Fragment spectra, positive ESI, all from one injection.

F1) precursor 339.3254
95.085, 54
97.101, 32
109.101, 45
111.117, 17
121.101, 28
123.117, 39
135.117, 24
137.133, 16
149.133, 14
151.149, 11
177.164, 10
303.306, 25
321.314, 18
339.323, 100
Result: C22H42O2, [M+H]+: FA 22:1 or an isomer (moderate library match). Class: fatty acid. Eluted at 33.1 min.
Assigned peaks: 95.085 C7H11+; 97.101 C7H13+; 109.101 C8H13+; 111.117 C8H15+; 121.101 C9H13+; 123.117 C9H15+; 135.117 C10H15+; 137.133 C10H17+; 149.133 C11H17+; 151.149 C11H19+; 177.164 C13H21+; 321.314 C22H41O+ (loss of H2O); 339.323 C22H43O2+ precursor

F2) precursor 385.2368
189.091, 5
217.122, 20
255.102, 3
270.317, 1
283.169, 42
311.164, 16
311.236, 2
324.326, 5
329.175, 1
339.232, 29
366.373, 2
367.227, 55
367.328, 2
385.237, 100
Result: Ion formula C24H33O4+; adduct and structure open. Confidence 1.00. Eluted at 33.6 min.
Assigned peaks: 189.091 C12H13O2+; 217.122 C14H17O2+; 255.102 C16H15O3+; 283.169 C19H23O2+; 311.164 C20H23O3+ (loss of C4H10O); 339.232 C23H31O2+ (loss of CH2O2); 367.227 C24H31O3+ (loss of H2O); 385.237 C24H33O4+ precursor

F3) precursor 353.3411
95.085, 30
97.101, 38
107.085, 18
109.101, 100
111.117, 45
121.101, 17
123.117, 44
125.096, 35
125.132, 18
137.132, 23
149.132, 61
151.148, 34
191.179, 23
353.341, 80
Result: C23H45O2+; most likely C23H44O2 as [M+H]+. No structure assigned. Confidence 0.91. Eluted at 33.9 min.
Assigned peaks: 95.085 C7H11+; 97.101 C7H13+; 107.085 C8H11+; 109.101 C8H13+; 111.117 C8H15+; 121.101 C9H13+; 123.117 C9H15+; 125.096 C8H13O+; 125.132 C9H17+; 137.132 C10H17+; 149.132 C11H17+; 151.148 C11H19+; 191.179 C14H23+; 353.341 C23H45O2+ precursor

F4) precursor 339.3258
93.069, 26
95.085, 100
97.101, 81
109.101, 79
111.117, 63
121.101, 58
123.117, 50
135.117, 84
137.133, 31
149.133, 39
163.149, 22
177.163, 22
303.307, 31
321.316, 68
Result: Ion formula C22H43O2+; adduct and structure open. Confidence 0.98. Eluted at 34.2 min.
Assigned peaks: 93.069 C7H9+; 95.085 C7H11+; 97.101 C7H13+; 109.101 C8H13+; 111.117 C8H15+; 121.101 C9H13+; 123.117 C9H15+; 135.117 C10H15+; 137.133 C10H17+; 149.133 C11H17+; 163.149 C12H19+; 177.163 C13H21+; 321.316 C22H41O+ (loss of H2O)

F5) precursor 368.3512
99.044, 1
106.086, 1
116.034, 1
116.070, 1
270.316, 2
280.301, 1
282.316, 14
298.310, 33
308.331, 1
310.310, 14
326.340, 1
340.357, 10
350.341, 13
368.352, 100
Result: Ion formula C23H46NO2+; adduct and structure open. Confidence 0.99. Eluted at 34.5 min.
Assigned peaks: 270.316 C18H40N+ (loss of C5H6O2); 282.316 C19H40N+ (loss of C4H6O2); 298.310 C19H40NO+ (loss of C4H6O); 310.310 C20H40NO+ (loss of C3H6O); 340.357 C22H46NO+ (loss of CO); 350.341 C23H44NO+ (loss of H2O); 368.352 C23H46NO2+ precursor

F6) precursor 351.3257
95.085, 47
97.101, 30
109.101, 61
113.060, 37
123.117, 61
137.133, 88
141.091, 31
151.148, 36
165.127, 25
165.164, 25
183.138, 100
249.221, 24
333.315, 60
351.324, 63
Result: Ion formula C23H43O2+; adduct and structure open. Confidence 0.98. Eluted at 34.5 min.
Assigned peaks: 95.085 C7H11+; 97.101 C7H13+; 109.101 C8H13+; 113.060 C6H9O2+; 123.117 C9H15+; 137.133 C10H17+; 141.091 C8H13O2+; 151.148 C11H19+; 165.127 C11H17O+; 165.164 C12H21+; 183.138 C11H19O2+; 249.221 C17H29O+; 333.315 C23H41O+ (loss of H2O); 351.324 C23H43O2+ precursor

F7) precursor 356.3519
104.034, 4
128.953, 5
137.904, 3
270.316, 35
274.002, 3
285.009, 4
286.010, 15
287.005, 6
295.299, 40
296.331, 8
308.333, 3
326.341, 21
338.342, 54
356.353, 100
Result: Ion formula C22H46NO2+; adduct and structure open. Confidence 0.98. Eluted at 34.6 min.
Assigned peaks: 270.316 C18H40N+ (loss of C4H6O2); 295.299 C20H39O+ (loss of C2H7NO); 296.331 C20H42N+ (loss of C2H4O2); 326.341 C21H44NO+ (loss of CH2O); 338.342 C22H44NO+ (loss of H2O); 356.353 C22H46NO2+ precursor
Structure candidates for C22H45NO2 [M+H]+, most likely first: 0.24 6-(hexadecylamino)hexanoic acid, CCCCCCCCCCCCCCCCNCCCCCC(=O)O; 0.05 N-butyl-12-hydroxyoctadecanamide, CCCCCCC(O)CCCCCCCCCCC(=O)NCCCC; 0.71 not listed

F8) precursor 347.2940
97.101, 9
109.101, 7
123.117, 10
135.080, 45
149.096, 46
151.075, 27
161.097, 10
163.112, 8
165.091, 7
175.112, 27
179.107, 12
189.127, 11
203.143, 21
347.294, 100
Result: Ion formula C23H39O2+; adduct and structure open. Confidence 0.93. Eluted at 34.7 min.
Assigned peaks: 97.101 C7H13+; 109.101 C8H13+; 123.117 C9H15+; 135.080 C9H11O+; 149.096 C10H13O+; 151.075 C9H11O2+; 161.097 C11H13O+; 163.112 C11H15O+; 165.091 C10H13O2+; 175.112 C12H15O+; 179.107 C11H15O2+; 189.127 C13H17O+; 203.143 C14H19O+; 347.294 C23H39O2+ precursor

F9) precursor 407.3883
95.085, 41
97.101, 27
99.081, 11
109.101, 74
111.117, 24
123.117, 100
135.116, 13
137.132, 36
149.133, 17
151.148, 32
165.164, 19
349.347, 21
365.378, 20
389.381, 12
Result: C27H51O2+; most likely C27H50O2 as [M+H]+. No structure assigned. Confidence 0.90. Eluted at 34.8 min.
Assigned peaks: 95.085 C7H11+; 97.101 C7H13+; 99.081 C6H11O+; 109.101 C8H13+; 111.117 C8H15+; 123.117 C9H15+; 135.116 C10H15+; 137.132 C10H17+; 149.133 C11H17+; 151.148 C11H19+; 165.164 C12H21+; 349.347 C24H45O+ (loss of C3H6O); 365.378 C25H49O+ (loss of C2H2O)

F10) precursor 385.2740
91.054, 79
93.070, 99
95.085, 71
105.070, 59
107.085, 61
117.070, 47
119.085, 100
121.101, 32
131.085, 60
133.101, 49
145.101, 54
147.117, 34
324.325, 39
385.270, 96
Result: Ion formula C25H37O3+; adduct and structure open. Confidence 1.00. Eluted at 35.0 min.
Assigned peaks: 91.054 C7H7+; 93.070 C7H9+; 95.085 C7H11+; 105.070 C8H9+; 107.085 C8H11+; 117.070 C9H9+; 119.085 C9H11+; 121.101 C9H13+; 131.085 C10H11+; 133.101 C10H13+; 145.101 C11H13+; 147.117 C11H15+; 385.270 C25H37O3+ precursor

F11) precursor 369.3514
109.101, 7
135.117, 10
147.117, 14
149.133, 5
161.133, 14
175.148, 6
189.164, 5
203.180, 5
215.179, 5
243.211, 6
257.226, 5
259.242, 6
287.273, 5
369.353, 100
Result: Ion formula C27H45+; adduct and structure open. Class: Steroids and steroid derivatives. Confidence 1.00. Eluted at 35.4 min.
Assigned peaks: 109.101 C8H13+; 135.117 C10H15+; 147.117 C11H15+; 149.133 C11H17+; 161.133 C12H17+; 175.148 C13H19+; 189.164 C14H21+; 203.180 C15H23+; 215.179 C16H23+; 243.211 C18H27+; 257.226 C19H29+; 259.242 C19H31+; 287.273 C21H35+ (loss of C6H10); 369.353 C27H45+ precursor

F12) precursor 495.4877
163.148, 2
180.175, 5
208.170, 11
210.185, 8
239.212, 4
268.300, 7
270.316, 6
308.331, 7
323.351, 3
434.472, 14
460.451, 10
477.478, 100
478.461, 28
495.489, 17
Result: C31H63N2O2+; most likely C31H62N2O2 as [M+H]+. No structure assigned. Confidence 0.91. Eluted at 35.9 min.
Assigned peaks: 180.175 C12H22N+; 208.170 C13H22NO+; 210.185 C13H24NO+; 268.300 C18H38N+; 270.316 C18H40N+; 308.331 C21H42N+; 434.472 C30H60N+ (loss of CH3NO2); 460.451 C31H58NO+ (loss of H2O + NH3); 477.478 C31H61N2O+ (loss of H2O); 478.461 C31H60NO2+ (loss of NH3); 495.489 C31H63N2O2+ precursor

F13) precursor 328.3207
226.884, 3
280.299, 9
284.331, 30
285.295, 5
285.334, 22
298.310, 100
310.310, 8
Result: C20H42NO2+; most likely C20H41NO2 as [M+H]+. No structure assigned. Confidence 0.86. Eluted at 36.3 min.
Assigned peaks: 280.299 C19H38N+ (loss of CH4O2); 284.331 C19H42N+ (loss of CO2); 298.310 C19H40NO+ (loss of CH2O); 310.310 C20H40NO+ (loss of H2O)
Structure candidates for C20H41NO2 [M+H]+, most likely first: 0.46 NAE 18:0, CCCCCCCCCCCCCCCCCC(=O)NCCO; 0.03 N,N-Dimethylsphingosine, CCCCCCCCCCCCCC=CC(O)C(CO)N(C)C; 0.51 not listed

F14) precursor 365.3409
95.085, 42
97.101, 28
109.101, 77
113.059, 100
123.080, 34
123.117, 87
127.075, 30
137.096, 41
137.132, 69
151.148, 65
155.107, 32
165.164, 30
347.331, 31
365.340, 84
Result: Ion formula C24H45O2+; adduct and structure open. Confidence 0.96. Eluted at 36.3 min.
Assigned peaks: 95.085 C7H11+; 97.101 C7H13+; 109.101 C8H13+; 113.059 C6H9O2+; 123.080 C8H11O+; 123.117 C9H15+; 127.075 C7H11O2+; 137.096 C9H13O+; 137.132 C10H17+; 151.148 C11H19+; 155.107 C9H15O2+; 165.164 C12H21+; 347.331 C24H43O+ (loss of H2O); 365.340 C24H45O2+ precursor

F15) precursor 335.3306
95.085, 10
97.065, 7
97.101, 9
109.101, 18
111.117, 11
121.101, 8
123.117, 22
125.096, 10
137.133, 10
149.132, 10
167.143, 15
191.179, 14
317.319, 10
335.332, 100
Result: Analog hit: Lactobacillic acid | CCCCCCC1CC1CCCCCCCCCC(=O)O | [M+H-H2O]+ | delta +56.0626 | +C4H8. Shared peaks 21, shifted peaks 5. That gives C23H43O+. The scaffold is a hypothesis. Eluted at 37.0 min.
Assigned peaks: 95.085 C7H11+; 97.065 C6H9O+; 97.101 C7H13+; 109.101 C8H13+; 111.117 C8H15+; 121.101 C9H13+; 123.117 C9H15+; 125.096 C8H13O+; 137.133 C10H17+; 149.132 C11H17+; 167.143 C11H19O+; 191.179 C14H23+; 317.319 C23H41+ (loss of H2O); 335.332 C23H43O+ precursor

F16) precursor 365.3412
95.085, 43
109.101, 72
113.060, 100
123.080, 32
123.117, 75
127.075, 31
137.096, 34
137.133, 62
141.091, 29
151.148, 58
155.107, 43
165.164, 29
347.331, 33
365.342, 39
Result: Ion formula C24H45O2+; adduct and structure open. Confidence 0.96. Eluted at 37.3 min.
Assigned peaks: 95.085 C7H11+; 109.101 C8H13+; 113.060 C6H9O2+; 123.080 C8H11O+; 123.117 C9H15+; 127.075 C7H11O2+; 137.096 C9H13O+; 137.133 C10H17+; 141.091 C8H13O2+; 151.148 C11H19+; 155.107 C9H15O2+; 165.164 C12H21+; 347.331 C24H43O+ (loss of H2O); 365.342 C24H45O2+ precursor

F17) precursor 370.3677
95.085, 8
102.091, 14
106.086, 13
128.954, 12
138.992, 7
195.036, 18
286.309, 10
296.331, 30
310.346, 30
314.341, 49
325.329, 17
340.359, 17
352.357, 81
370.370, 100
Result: Ion formula C23H48NO2+; adduct and structure open. Confidence 0.96. Eluted at 37.5 min.
Assigned peaks: 95.085 C7H11+; 102.091 C5H12NO+; 106.086 C4H12NO2+; 296.331 C20H42N+ (loss of C3H6O2); 310.346 C21H44N+ (loss of C2H4O2); 314.341 C20H44NO+ (loss of C3H4O); 352.357 C23H46NO+ (loss of H2O); 370.370 C23H48NO2+ precursor

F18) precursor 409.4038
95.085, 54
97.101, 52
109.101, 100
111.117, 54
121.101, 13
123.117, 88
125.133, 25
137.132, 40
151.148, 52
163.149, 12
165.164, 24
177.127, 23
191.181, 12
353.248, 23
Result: C27H53O2+; most likely C27H52O2 as [M+H]+. No structure assigned. Confidence 0.93. Eluted at 37.7 min.
Assigned peaks: 95.085 C7H11+; 97.101 C7H13+; 109.101 C8H13+; 111.117 C8H15+; 121.101 C9H13+; 123.117 C9H15+; 125.133 C9H17+; 137.132 C10H17+; 151.148 C11H19+; 163.149 C12H19+; 165.164 C12H21+

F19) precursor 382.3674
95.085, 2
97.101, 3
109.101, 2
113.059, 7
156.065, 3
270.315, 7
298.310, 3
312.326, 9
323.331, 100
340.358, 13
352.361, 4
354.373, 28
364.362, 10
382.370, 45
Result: C24H48NO2+; most likely C24H47NO2 as [M+H]+. No structure assigned. Confidence 0.93. Eluted at 37.7 min.
Assigned peaks: 113.059 C6H9O2+; 270.315 C18H40N+; 312.326 C20H42NO+ (loss of C4H6O); 323.331 C22H43O+ (loss of C2H5NO); 340.358 C22H46NO+ (loss of C2H2O); 354.373 C23H48NO+ (loss of CO); 382.370 C24H48NO2+ precursor

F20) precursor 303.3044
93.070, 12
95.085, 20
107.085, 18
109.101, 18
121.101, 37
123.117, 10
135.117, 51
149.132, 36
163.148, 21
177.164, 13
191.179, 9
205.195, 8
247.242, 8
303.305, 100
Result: Ion formula C22H39+; adduct and structure open. Confidence 1.00. Eluted at 38.7 min.
Assigned peaks: 93.070 C7H9+; 95.085 C7H11+; 107.085 C8H11+; 109.101 C8H13+; 121.101 C9H13+; 123.117 C9H15+; 135.117 C10H15+; 149.132 C11H17+; 163.148 C12H19+; 177.164 C13H21+; 191.179 C14H23+; 205.195 C15H25+ (loss of C7H14); 247.242 C18H31+ (loss of C4H8); 303.305 C22H39+ precursor

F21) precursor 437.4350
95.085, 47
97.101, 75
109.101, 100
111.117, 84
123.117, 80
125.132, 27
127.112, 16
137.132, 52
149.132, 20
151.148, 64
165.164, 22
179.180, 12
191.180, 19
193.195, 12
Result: Ion formula C29H57O2+; adduct and structure open. Confidence 0.96. Eluted at 39.3 min.
Assigned peaks: 95.085 C7H11+; 97.101 C7H13+; 109.101 C8H13+; 111.117 C8H15+; 123.117 C9H15+; 125.132 C9H17+; 127.112 C8H15O+; 137.132 C10H17+; 149.132 C11H17+; 151.148 C11H19+; 165.164 C12H21+; 179.180 C13H23+; 191.180 C14H23+; 193.195 C14H25+

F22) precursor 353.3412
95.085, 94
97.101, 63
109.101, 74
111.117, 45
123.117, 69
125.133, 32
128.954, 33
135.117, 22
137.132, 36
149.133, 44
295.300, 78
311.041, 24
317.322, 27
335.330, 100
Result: C23H45O2+; most likely C23H44O2 as [M+H]+. No structure assigned. Confidence 0.84. Eluted at 39.6 min.
Assigned peaks: 95.085 C7H11+; 97.101 C7H13+; 109.101 C8H13+; 111.117 C8H15+; 123.117 C9H15+; 125.133 C9H17+; 135.117 C10H15+; 137.132 C10H17+; 149.133 C11H17+; 295.300 C20H39O+ (loss of C3H6O); 335.330 C23H43O+ (loss of H2O)

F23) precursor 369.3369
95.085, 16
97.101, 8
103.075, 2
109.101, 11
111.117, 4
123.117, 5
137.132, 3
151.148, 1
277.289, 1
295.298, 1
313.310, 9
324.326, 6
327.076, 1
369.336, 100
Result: Ion formula C23H45O3+; adduct and structure open. Confidence 0.96. Eluted at 39.7 min.
Assigned peaks: 95.085 C7H11+; 97.101 C7H13+; 103.075 C5H11O2+; 109.101 C8H13+; 111.117 C8H15+; 123.117 C9H15+; 137.132 C10H17+; 151.148 C11H19+; 277.289 C20H37+ (loss of C3H8O3); 295.298 C20H39O+ (loss of C3H6O2); 313.310 C20H41O2+ (loss of C3H4O); 369.336 C23H45O3+ precursor

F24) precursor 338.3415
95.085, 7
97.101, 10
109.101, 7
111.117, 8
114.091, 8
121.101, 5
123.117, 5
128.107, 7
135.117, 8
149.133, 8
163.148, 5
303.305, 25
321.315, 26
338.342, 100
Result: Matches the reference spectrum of FA 22:1 amide: C22H43NO, ion [M+H]+. (fatty acid amide). Eluted at 40.5 min.
Assigned peaks: 97.101 C7H13+; 109.101 C8H13+; 111.117 C8H15+; 114.091 C6H12NO+; 121.101 C9H13+; 123.117 C9H15+; 128.107 C7H14NO+; 135.117 C10H15+; 149.133 C11H17+; 163.148 C12H19+; 303.305 C22H39+ (loss of H2O + NH3); 321.315 C22H41O+ (loss of NH3); 338.342 C22H44NO+ precursor

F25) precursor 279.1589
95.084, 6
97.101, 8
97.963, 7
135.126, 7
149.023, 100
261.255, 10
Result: C16H23O4+; most likely C16H22O4 as [M+H]+. No structure assigned. Class: Benzene and substituted derivatives. Confidence 0.97. Eluted at 40.6 min.
Assigned peaks: 97.101 C7H13+; 149.023 C8H5O3+
Structure candidates for C16H22O4 [M+H]+, most likely first: 0.30 Dibutyl phthalate, CCCCOC(=O)c1ccccc1C(=O)OCCCC; 0.07 Diisobutyl phthalate, CC(C)COC(=O)c1ccccc1C(=O)OCC(C)C; 0.06 Octyl hydrogen phthalate, CCCCCCCCOC(=O)c1ccccc1C(=O)O; 0.57 not listed

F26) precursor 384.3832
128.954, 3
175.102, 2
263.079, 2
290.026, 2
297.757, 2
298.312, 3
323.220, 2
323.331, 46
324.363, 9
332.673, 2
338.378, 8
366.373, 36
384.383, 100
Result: C24H50NO2+; most likely C24H49NO2 as [M+H]+. No structure assigned. Confidence 0.79. Eluted at 40.7 min.
Assigned peaks: 323.331 C22H43O+ (loss of C2H7NO); 324.363 C22H46N+ (loss of C2H4O2); 338.378 C23H48N+ (loss of CH2O2); 366.373 C24H48NO+ (loss of H2O); 384.383 C24H50NO2+ precursor
Structure candidates for C24H49NO2 [M+H]+, most likely first: 0.29 NAE 22:0, CCCCCCCCCCCCCCCCCCCCCC(=O)NCCO; 0.71 not listed

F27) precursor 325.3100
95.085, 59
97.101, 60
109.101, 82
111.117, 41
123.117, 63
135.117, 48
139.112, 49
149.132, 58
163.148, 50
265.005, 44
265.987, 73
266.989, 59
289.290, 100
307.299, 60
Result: C21H41O2+; most likely C21H40O2 as [M+H]+. No structure assigned. Confidence 0.92. Eluted at 41.0 min.
Assigned peaks: 95.085 C7H11+; 97.101 C7H13+; 109.101 C8H13+; 111.117 C8H15+; 123.117 C9H15+; 135.117 C10H15+; 139.112 C9H15O+; 149.132 C11H17+; 163.148 C12H19+; 289.290 C21H37+ (loss of 2 H2O); 307.299 C21H39O+ (loss of H2O)

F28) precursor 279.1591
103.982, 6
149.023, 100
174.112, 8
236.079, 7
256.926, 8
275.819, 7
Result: C16H23O4+; most likely C16H22O4 as [M+H]+. No structure assigned. Class: Benzene and substituted derivatives. Confidence 0.93. Eluted at 42.9 min.
Assigned peaks: 149.023 C8H5O3+
Structure candidates for C16H22O4 [M+H]+, most likely first: 0.30 Diisobutyl phthalate, CC(C)COC(=O)c1ccccc1C(=O)OCC(C)C; 0.06 Dibutyl phthalate, CCCCOC(=O)c1ccccc1C(=O)OCCCC; 0.06 Octyl hydrogen phthalate, CCCCCCCCOC(=O)c1ccccc1C(=O)O; 0.03 2-Methyl butyl propyl phthalate, CCCOC(=O)c1ccccc1C(=O)OCC(C)CC; 0.55 not listed

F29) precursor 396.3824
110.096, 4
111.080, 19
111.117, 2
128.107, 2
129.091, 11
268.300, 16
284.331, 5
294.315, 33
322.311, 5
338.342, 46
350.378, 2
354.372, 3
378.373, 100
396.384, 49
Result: Ion C25H50NO2+; neutral C25H49NO2, RDBE 2; structure open. Eluted at 42.9 min.
Assigned peaks: 111.080 C7H11O+; 129.091 C7H13O2+; 268.300 C18H38N+; 284.331 C19H42N+; 294.315 C20H40N+; 322.311 C21H40NO+ (loss of C4H10O); 338.342 C22H44NO+ (loss of C3H6O); 378.373 C25H48NO+ (loss of H2O); 396.384 C25H50NO2+ precursor

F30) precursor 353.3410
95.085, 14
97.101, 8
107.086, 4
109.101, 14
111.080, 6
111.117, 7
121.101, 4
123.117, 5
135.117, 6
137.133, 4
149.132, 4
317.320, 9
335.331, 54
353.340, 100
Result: C23H45O2+; most likely C23H44O2 as [M+H]+. No structure assigned. Confidence 0.87. Eluted at 43.8 min.
Assigned peaks: 95.085 C7H11+; 97.101 C7H13+; 107.086 C8H11+; 109.101 C8H13+; 111.080 C7H11O+; 111.117 C8H15+; 121.101 C9H13+; 123.117 C9H15+; 135.117 C10H15+; 137.133 C10H17+; 149.132 C11H17+; 317.320 C23H41+ (loss of 2 H2O); 335.331 C23H43O+ (loss of H2O); 353.340 C23H45O2+ precursor

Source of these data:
Sample origin: Homo sapiens
Mass spectrometer: LTQ Orbitrap Velos
Treatment: icMERS-CoV infection
Method: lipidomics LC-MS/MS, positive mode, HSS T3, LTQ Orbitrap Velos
Time: 0 h
Material: primary lung fibroblasts
Study: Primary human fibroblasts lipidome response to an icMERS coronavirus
